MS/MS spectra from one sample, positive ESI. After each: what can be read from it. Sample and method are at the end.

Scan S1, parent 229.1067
strong (>30%): 169.0862 [C9H13O3+ loss of C2H4O2] 183.1014 [C10H15O3+ loss of CH2O2]
medium (5-30%): 95.0857 [C7H11+] 97.0284 [C5H5O2+] 99.0440 [C5H7O2+] 119.0854 [C9H11+] 123.0802 137.0959 [C9H13O+ loss of C2H4O4] 141.0546 [C7H9O3+ loss of C4H8O2] 141.0908 [C8H13O2+ loss of C3H4O3] 147.0800 [C10H11O+ loss of CH6O4] 151.0755 [C9H11O2+ loss of C2H6O3] 159.1171 165.0909 [C10H13O2+ loss of CH2O2 + H2O] 169.0499 [C8H9O4+ loss of C3H8O] 169.1010 183.1169 187.1116 193.0860 [C11H13O3+ loss of 2 H2O] 211.0949
weak (<5%): 81.0698 [C6H9+] 105.0699 [C8H9+] 109.0283 [C6H5O2+] 109.1011 [C8H13+] 125.0598 [C7H9O2+] 143.0854 155.1062 [C9H15O2+ loss of C2H2O3] 167.0705 [C9H11O3+ loss of C2H6O2]
Assignment: Likely formula C11H16O5 ([M+H]+, ion C11H17O5+). Estimated probability 0.90. Eluted at 154 s.

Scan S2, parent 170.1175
strong (>30%): 79.0544 [C6H7+ loss of C3H9NO2] 83.0856 [C6H11+ loss of C3H5NO2] 97.1011 [C7H13+ loss of C2H3NO2] 107.0855 [C8H11+ loss of CH5NO2] 124.1120 [C8H14N+ loss of CH2O2] 125.0960 [C8H13O+ loss of CH3NO] 135.0803 142.1226 [C8H16NO+ loss of CO] 170.1174 [C9H16NO2+ (precursor)]
medium (5-30%): 81.0700 [C6H9+ loss of C3H7NO2] 86.0601 [C4H8NO+ loss of C5H8O] 91.0541 [C7H7+ loss of C2H9NO2] 93.0698 [C7H9+ loss of C2H7NO2] 100.0756 [C5H10NO+ loss of C4H6O] 100.1119 [C6H14N+ loss of C3H2O2] 109.1011 [C8H13+ loss of CH3NO2] 111.0803 [C7H11O+ loss of C2H5NO] 117.0698 [C9H9+ loss of 2 H2O + NH3] 152.1068 [C9H14NO+ loss of H2O] 153.0909 [C9H13O2+ loss of NH3]
weak (<5%): 82.0653 83.0491 [C5H7O+ loss of C4H9NO] 84.0811 109.0645
Assignment: The ion is C9H16NO2+. Estimated probability 1.00. Eluted at 150 s.
Ranked candidates for C9H17NO3 [M+H-H2O]+: 9-amino-9-oxononanoic acid, NC(=O)CCCCCCCC(=O)O, p=10% | none of these, p=90%

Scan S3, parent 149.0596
strong (>30%): 93.0699 [C7H9+ loss of C2O2] 107.0491 [C7H7O+ loss of C2H2O] 121.0647 [C8H9O+ loss of CO] 149.0597 [C9H9O2+ (precursor)]
medium (5-30%): 91.0542 [C7H7+ loss of C2H2O2] 107.0855 131.0854
weak (<5%): 79.0544 [C6H7+ loss of C3H2O2] 95.0491 [C6H7O+ loss of C3H2O] 103.0542 [C8H7+ loss of CH2O2] 105.0335 [C7H5O+ loss of C2H4O] 105.0698 121.1010 131.0491
Assignment: The ion is C9H9O2+. Estimated probability 1.00. Eluted at 153 s.

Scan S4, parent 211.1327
strong (>30%): 99.0440 [C5H7O2+] 109.0648 [C7H9O+] 153.0909 [C9H13O2+ loss of C3H6O]
medium (5-30%): 81.0700 [C6H9+] 86.0965 91.0542 [C7H7+] 93.0698 [C7H9+] 95.0491 [C6H7O+] 95.0855 [C7H11+] 105.0698 [C8H9+] 107.0854 [C8H11+] 109.1011 [C8H13+] 111.0804 [C7H11O+] 119.0854 [C9H11+ loss of C3H8O3] 123.0803 125.0959 [C8H13O+ loss of C4H6O2] 133.1010 [C10H13+ loss of C2H6O3] 135.0803 137.0959 [C9H13O+ loss of C3H6O2] 141.0908 [C8H13O2+ loss of C4H6O] 147.0804 [C10H11O+ loss of C2H8O2] 147.1166 [C11H15+ loss of CH2O2 + H2O] 151.1117 [C10H15O+ loss of C2H4O2] 165.0909 [C10H13O2+ loss of C2H6O] 175.1117 [C12H15O+ loss of 2 H2O] 193.0858 193.1221 [C12H17O2+ loss of H2O] 211.1317 [C12H19O3+ (precursor)]
Assignment: The ion is C12H19O3+. Estimated probability 1.00. Eluted at 153 s.

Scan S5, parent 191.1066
strong (>30%): 105.0698 [C8H9+ loss of C4H6O2] 131.0490 [C9H7O+ loss of C3H8O] 131.0854 [C10H11+ loss of C2H4O2] 133.1010 [C10H13+ loss of C2H2O2] 145.1011 [C11H13+ loss of CH2O2] 149.0596 [C9H9O2+ loss of C3H6] 173.0960 [C12H13O+ loss of H2O] 173.1323 191.1065 [C12H15O2+ (precursor)]
medium (5-30%): 81.0699 [C6H9+] 91.0541 [C7H7+] 93.0698 [C7H9+ loss of C5H6O2] 95.0491 [C6H7O+ loss of C6H8O] 107.0854 [C8H11+ loss of C4H4O2] 109.0648 [C7H9O+ loss of C5H6O] 117.0697 [C9H9+ loss of C3H6O2] 119.0854 [C9H11+ loss of C3H4O2] 121.0647 [C8H9O+ loss of C4H6O] 121.1010 [C9H13+ loss of C3H2O2] 135.0803 145.0647 [C10H9O+ loss of C2H6O] 147.0802 [C10H11O+ loss of C2H4O] 147.1167 [C11H15+ loss of CO2] 149.0959 [C10H13O+ loss of C2H2O] 149.1324 158.1090 163.1115 [C11H15O+ loss of CO] 163.1478
Assignment: The ion is C12H15O2+. Estimated probability 1.00. Eluted at 153 s.

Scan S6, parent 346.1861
strong (>30%): 107.0491 [C7H7O+]
medium (5-30%): 85.0285 [C4H5O2+] 86.0964 127.0390 [C6H7O3+] 143.1177 149.0960 [C10H13O+] 173.0598 [C11H9O2+] 215.1391
weak (<5%): 86.0600 87.0439 97.0285 [C5H5O2+] 99.0442 114.0553 145.0500 [C6H9O4+] 215.1067 233.0807 265.1431 [C15H21O4+ loss of CH7NO3] 283.1537 328.1858
Assignment: The ion is C16H28NO7+. Estimated probability 1.00. Eluted at 151 s.

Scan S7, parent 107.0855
strong (>30%): 79.0544 [C6H7+ loss of C2H4] 91.0542 [C7H7+ loss of CH4] 105.0698 107.0854 [C8H11+ (precursor)]
medium (5-30%): 95.0491
weak (<5%): 92.0619
Assignment: The ion is C8H11+. Estimated probability 1.00. Eluted at 149 s.

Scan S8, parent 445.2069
strong (>30%): 193.0857 [C11H13O3+] 265.1432 [C15H21O4+]
medium (5-30%): 83.0492 95.0491 [C6H7O+] 109.0647 [C7H9O+] 111.0441 [C6H7O2+] 119.0855 [C9H11+] 147.0803 [C10H11O+] 159.0807 [C11H11O+] 159.1171 [C12H15+] 175.0757 [C11H11O2+] 187.1118 [C13H15O+] 189.0909 [C12H13O2+] 199.1116 [C14H15O+] 201.1275 [C14H17O+] 211.1113 [C15H15O+] 217.1224 [C14H17O2+] 229.1220 [C15H17O2+] 247.1324 [C15H19O3+] 283.1653
weak (<5%): 89.0597 131.0853 [C10H11+] 135.0799 137.0599 145.1012 [C11H13+] 173.0961 [C12H13O+] 173.1324 [C13H17+] 183.1176 [C14H15+]
Assignment: [M+H]+ of C21H32O10; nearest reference CC(C=CC1(O)C2(C)COC1(C)CC(OC1OC(CO)C(O)C(O)C1O)C2)=CC(=O)O, or a close isomer. Eluted at 151 s.

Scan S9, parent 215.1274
strong (>30%): 107.0855 [C8H11+] 125.0960 [C8H13O+ loss of C3H6O3] 151.1117 [C10H15O+ loss of CH2O2 + H2O] 153.0909 [C9H13O2+ loss of C2H6O2] 179.1065 [C11H15O2+ loss of 2 H2O] 197.1170 [C11H17O3+ loss of H2O]
medium (5-30%): 81.0699 [C6H9+] 83.0491 [C5H7O+] 93.0698 [C7H9+] 95.0855 [C7H11+] 99.0440 [C5H7O2+] 101.0597 [C5H9O2+] 105.0697 [C8H9+] 109.0647 [C7H9O+] 109.1012 [C8H13+] 111.0438 [C6H7O2+] 111.0804 [C7H11O+] 119.0854 [C9H11+ loss of C2H8O4] 127.0751 [C7H11O2+ loss of C4H8O2] 127.1115 [C8H15O+ loss of C3H4O3] 129.0545 [C6H9O3+ loss of C5H10O] 133.1011 [C10H13+ loss of CH6O4] 137.0959 [C9H13O+ loss of C2H6O3] 139.0753 [C8H11O2+ loss of C3H8O2] 155.1065 [C9H15O2+ loss of C2H4O2] 157.1010 161.0963 [C11H13O+ loss of 3 H2O] 215.1273 [C11H19O4+ (precursor)]
Assignment: The ion is C11H19O4+. Estimated probability 1.00. Eluted at 144 s.

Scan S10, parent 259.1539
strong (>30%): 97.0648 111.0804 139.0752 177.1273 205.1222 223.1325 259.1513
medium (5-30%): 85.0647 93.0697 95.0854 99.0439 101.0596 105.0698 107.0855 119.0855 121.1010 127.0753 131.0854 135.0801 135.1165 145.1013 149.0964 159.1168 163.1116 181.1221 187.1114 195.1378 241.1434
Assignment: No confident match or formula. Eluted at 148 s.

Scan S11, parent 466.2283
strong (>30%): 163.0754 [C10H11O2+] 167.0702 [C9H11O3+] 195.1014 [C11H15O3+] 213.1121 [C11H17O4+]
medium (5-30%): 107.0491 [C7H7O+] 135.0802 211.0966 [C11H15O4+] 287.1490 [C14H23O6+]
weak (<5%): 79.0543 109.9032
Assignment: Likely formula C20H32O11 ([M+NH4]+, ion C20H36NO11+). Estimated probability 0.99. Eluted at 147 s.
Ranked candidates for C20H32O11 [M+NH4]+: COc1cc(CCCO)cc(OC)c1OC(CO)COC1OC(CO)C(O)C(O)C1O (in silico), p=14% | COc1cc(OC(CO)COC2OC(CO)C(O)C(O)C2O)c(OC)cc1CCCO, p=6% | none of these, p=80%

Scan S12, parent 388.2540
strong (>30%): 89.0597 [C4H9O2+ (piece *CCOCCO)] 133.0858 [C6H13O3+ (piece *CCOCCOCCO)]
medium (5-30%): 177.1121 [C8H17O4+ (piece *CCOCCOCCOCCO)] 371.2275 [C16H35O9+ loss of NH3]
weak (<5%): 87.0441 [C4H7O2+] 283.1749 327.1996
Assignment: Octaethylene glycol, OCCOCCOCCOCCOCCOCCOCCOCCO; C16H34O9, [M+NH4]+. No standard was run. Class: Organooxygen compounds. Estimated probability 0.91. Eluted at 146 s.
Ranked candidates for C16H34O9 [M+NH4]+: Octaethylene glycol, OCCOCCOCCOCCOCCOCCOCCOCCO, p=91% | none of these, p=9%

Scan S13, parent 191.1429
strong (>30%): 105.0699 [C8H9+ loss of C5H10O] 119.0855 [C9H11+ loss of C4H8O] 131.0491 131.0855 [C10H11+ loss of C3H8O] 133.1011 [C10H13+ loss of C3H6O] 145.1011 [C11H13+ loss of C2H6O] 149.0597 149.0961 [C10H13O+ loss of C3H6] 173.0961 173.1324 [C13H17+ loss of H2O] 191.1427 [C13H19O+ (precursor)]
medium (5-30%): 81.0700 [C6H9+] 91.0542 [C7H7+] 93.0699 [C7H9+ loss of C6H10O] 95.0491 [C6H7O+ loss of C7H12] 95.0854 [C7H11+ loss of C6H8O] 107.0855 [C8H11+ loss of C5H8O] 109.0647 [C7H9O+ loss of C6H10] 117.0698 [C9H9+ loss of C4H10O] 121.0648 [C8H9O+ loss of C5H10] 121.1011 [C9H13+ loss of C4H6O] 135.0804 145.0647 147.0804 [C10H11O+ loss of C3H8] 147.1167 [C11H15+ loss of C2H4O] 149.1324 [C11H17+ loss of C2H2O] 158.1092 163.1117 [C11H15O+ loss of C2H4]
Assignment: The ion is C13H19O+. Estimated probability 1.00. Eluted at 152 s.

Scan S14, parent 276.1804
strong (>30%): 88.0756 91.0543 [C7H7+] 118.0862 184.1327 [C10H18NO2+ loss of C3H8O3] 186.0993 205.1222 [C13H17O2+ loss of H9NO3] 215.1279 [C11H19O4+ loss of C2H7NO] 216.0737 223.1332 [C13H19O3+ loss of 2 H2O + NH3] 234.0839 241.1426 [C13H21O4+ loss of H2O + NH3] 258.1494
medium (5-30%): 95.0491 [C6H7O+] 95.0857 [C7H11+] 97.0649 [C6H9O+] 106.0863 107.0853 [C8H11+] 111.0803 [C7H11O+] 145.0649 [C10H9O+] 145.1011 [C11H13+] 162.0999 163.1120 [C11H15O+] 174.0630 177.1274 [C12H17O+ loss of CH9NO4] 187.1111 [C13H15O+ loss of H11NO4] 204.0734 258.1888 259.1529
Assignment: The ion is C13H26NO5+. Estimated probability 0.98. Eluted at 151 s.

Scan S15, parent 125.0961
strong (>30%): 83.0492 [C5H7O+ loss of C3H6] 107.0855 [C8H11+ loss of H2O] 125.0960 [C8H13O+ (precursor)]
medium (5-30%): 79.0544 [C6H7+ loss of C2H6O] 81.0700 [C6H9+ loss of C2H4O] 91.0542 [C7H7+ loss of CH6O] 97.0648 [C6H9O+ loss of C2H4] 105.0699
weak (<5%): 81.0336 83.0856 [C6H11+ loss of C2H2O] 97.1011 107.0490 109.0648 [C7H9O+ loss of CH4] 111.0440
Assignment: The ion is C8H13O+. Estimated probability 1.00. Eluted at 148 s.

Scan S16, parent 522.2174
strong (>30%): 85.0284 [C4H5O2+] 103.0389 [C4H7O3+] 127.0388 [C6H7O3+] 145.0494 [C6H9O4+] 181.0858 [C10H13O3+]
medium (5-30%): 81.0335 [C5H5O+] 97.0284 [C5H5O2+] 99.0441 [C5H7O2+] 109.0284 [C6H5O2+] 163.0598 [C6H11O5+] 187.0597 [C8H11O5+] 187.0750 [C12H11O2+] 199.0961 [C10H15O4+] 209.0805 [C11H13O4+] 219.1025 223.0961 [C12H15O4+] 261.1127 [C15H17O4+] 265.1068 [C14H17O5+] 289.1082 307.1193
weak (<5%): 92.1089 129.1429 151.0395 180.0375 195.1016 211.0952 505.9411
Assignment: Likely formula C22H32O13 ([M+NH4]+, ion C22H36NO13+). Estimated probability 0.99. Eluted at 144 s.

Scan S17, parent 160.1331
strong (>30%): 99.0804 [C6H11O+ loss of C2H7NO] 142.1226 [C8H16NO+ loss of H2O] 143.1066 [C8H15O2+ loss of NH3]
medium (5-30%): 113.9636 131.9743 160.1321 [C8H18NO2+ (precursor)]
weak (<5%): 132.0804 132.0889 149.9843
Assignment: The ion is C8H18NO2+. Estimated probability 1.00. Eluted at 146 s.

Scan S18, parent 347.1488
strong (>30%): 147.0439 [C9H7O2+] 149.0597 [C9H9O2+] 167.0702 [C9H11O3+] 175.0752 [C11H11O2+] 181.0858 [C10H13O3+] 211.0753 [C14H11O2+]
medium (5-30%): 107.0491 [C7H7O+] 121.0647 [C8H9O+] 123.0439 [C7H7O2+] 129.0698 [C10H9+] 137.0596 [C8H9O2+] 147.0804 [C10H11O+] 153.0546 [C8H9O3+] 157.0648 [C11H9O+] 161.0597 [C10H9O2+] 163.0752 [C10H11O2+] 180.0780 [C10H12O3+•] 193.0858 [C11H13O3+] 195.0803 [C14H11O+] 223.0757 225.0910 [C15H13O2+] 241.0856 [C15H13O3+] 251.1066 [C17H15O2+ loss of C2H8O4] 269.0807 [C16H13O4+ loss of C3H10O2] 271.0963 [C16H15O4+ loss of C3H8O2] 283.0966 [C17H15O4+ loss of C2H8O2] 301.1069 [C17H17O5+ loss of C2H6O] 329.1383 [C19H21O5+ loss of H2O]
Assignment: The ion is C19H23O6+. Estimated probability 1.00. Eluted at 147 s.

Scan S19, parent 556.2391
strong (>30%): 167.0701 [C9H11O3+] 175.0752 [C11H11O2+] 181.0857 [C10H13O3+] 347.1487 [C19H23O6+]
medium (5-30%): 85.0284 [C4H5O2+] 137.0596 [C8H9O2+] 147.0439 [C9H7O2+] 149.0594 [C9H9O2+] 153.0544 [C8H9O3+] 157.0647 [C11H9O+] 163.0749 [C10H11O2+] 193.0858 [C11H13O3+] 271.0961 [C16H15O4+] 297.1119 [C18H17O4+] 301.1070 [C17H17O5+] 303.1226 [C17H19O5+] 329.1380 [C19H21O5+]
weak (<5%): 121.0648 129.0698 147.0801 161.0596 [C10H9O2+] 179.0703 [C10H11O3+] 235.0970 [C13H15O4+] 243.1013 269.0812 279.1035 311.1272 317.1389
Assignment: Likely formula C26H34O12 ([M+NH4]+, ion C26H38NO12+). Class: 2-arylbenzofuran flavonoids. Estimated probability 0.97. Eluted at 149 s.

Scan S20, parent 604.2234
strong (>30%): 181.0494 [C9H9O4+]
medium (5-30%): 167.0702 [C9H11O3+] 177.0545 [C10H9O3+] 199.0598 [C9H11O5+] 209.0805 [C11H13O4+] 325.0908 [C15H17O8+]
weak (<5%): 81.0336 109.0283 140.0466 149.0599 [C9H9O2+] 155.0702 [C8H11O3+] 191.0703 192.0775 227.0904 343.1023
Assignment: Likely formula C26H34O15 ([M+NH4]+, ion C26H38NO15+). Estimated probability 0.99. Eluted at 146 s.
Ranked candidates for C26H34O15 [M+NH4]+: COc1cc(C(=O)OCC2OC(OC(CO)C(O)c3cc(OC)c(O)c(OC)c3)C(O)C(O)C2O)cc(OC)c1O, p=45% | COc1cc(C(=O)OCC2OC(Oc3c(OC)cc(C(O)C(O)CO)cc3OC)C(O)C(O)C2O)cc(OC)c1O (in silico), p=10% | none of these, p=45%

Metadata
Study organism: Homo sapiens
Instrument: Q Exactive
Study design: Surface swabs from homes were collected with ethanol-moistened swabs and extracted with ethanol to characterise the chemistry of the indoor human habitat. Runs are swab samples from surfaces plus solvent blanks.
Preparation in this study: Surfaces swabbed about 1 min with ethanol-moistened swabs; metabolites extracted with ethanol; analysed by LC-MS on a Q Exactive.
Extract: ethanol
Material: surface swab
Setting: house
Study: Homechem LCMS data
Repository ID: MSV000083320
